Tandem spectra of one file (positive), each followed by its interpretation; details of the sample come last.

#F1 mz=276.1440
43.0188  32
61.0289  23 [C2H5O2+]
85.0283  100 [C4H5O2+]
86.0943  35
87.0468  16
88.0386  26 [C3H6NO2+]
97.0282  26 [C5H5O2+]
98.0972  33 [C6H12N+]
115.0381  15 [C5H7O3+]
117.0560  40
121.0651  16 [C8H9O+]
133.0672  16
143.0583  24
144.0977  14
155.1452  26
199.0582  39
203.0538  19 [C8H11O6+]
203.1261  19
212.1290  14 [C11H18NO3+]
230.1375  46 [C11H20NO4+]
258.1324  20 [C12H20NO5+]
276.1433  70 [precursor]
Annotation: The ion is C12H22NO6+. Elutes at 24.5 min.

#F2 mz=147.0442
41.0380  3
43.0183  13 [C2H3O+]
60.0811  4
64.0169  1
65.0391  21 [C5H5+]
65.0622  2
72.0802  10
77.0375  6 [C6H5+]
91.0539  100 [C7H7+]
101.0382  3
103.0549  5 [C8H7+]
105.9160  1
119.0495  82 [C8H7O+]
132.0922  8
147.0462  21
Annotation: The ion is C9H7O2+. Elutes at 24.9 min.

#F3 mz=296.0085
42.0331  1
69.0709  11
81.0686  2
148.0882  10 [C10H12O+•]
160.0336  100 [C7H6F2O2+•]
161.0379  6
255.1190  2
Annotation: Ion C10H13BrF2NO2+; neutral C10H12BrF2NO2, RDBE 4; structure open. Elutes at 23.9 min.

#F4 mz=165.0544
42.0335  1
43.0175  9 [C2H3O+]
51.0227  6 [C4H3+]
61.0831  3
65.0390  9 [C5H5+]
69.0342  3
77.0384  36 [C6H5+]
78.9852  2
81.0696  2
83.0597  3
91.0539  12 [C7H7+]
95.0492  100 [C6H7O+]
96.0517  6
103.0510  1
119.0490  57 [C8H7O+]
119.0927  1
123.0433  74 [C7H7O2+]
138.0344  2
147.0411  15
148.0839  4
165.0509  4
Annotation: The ion is C9H9O3+. Elutes at 24.6 min.

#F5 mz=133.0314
43.0174  16 [C2H3O+]
44.9797  74 [CHS+]
45.0014  2
45.0344  8 [C2H5O+]
49.0115  12 [CH5S+]
58.9950  49 [C2H3S+]
61.0103  100 [C2H5S+]
72.0007  14
85.0289  8 [C4H5O2+]
87.0269  75 [C4H7S+]
92.0457  15
104.9993  5
105.0352  17
105.0713  20
105.0911  3
106.0674  3
131.0852  17
Annotation: Likely formula C5H8O2S ([M+H]+, ion C5H9O2S+). Elutes at 23.1 min.
Possible structures for C5H8O2S [M+H]+ (probability): 0.23 3-methylsulfanyloxolan-2-one, CSC1CCOC1=O; 0.77 none of these

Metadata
Organism: Homo sapiens
Instrument: 6545 Q-TOF LC/MS
Study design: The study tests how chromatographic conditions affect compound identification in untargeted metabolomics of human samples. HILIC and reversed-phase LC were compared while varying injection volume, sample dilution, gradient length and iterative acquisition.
Sample metadata: dose: 10 uL injection
Data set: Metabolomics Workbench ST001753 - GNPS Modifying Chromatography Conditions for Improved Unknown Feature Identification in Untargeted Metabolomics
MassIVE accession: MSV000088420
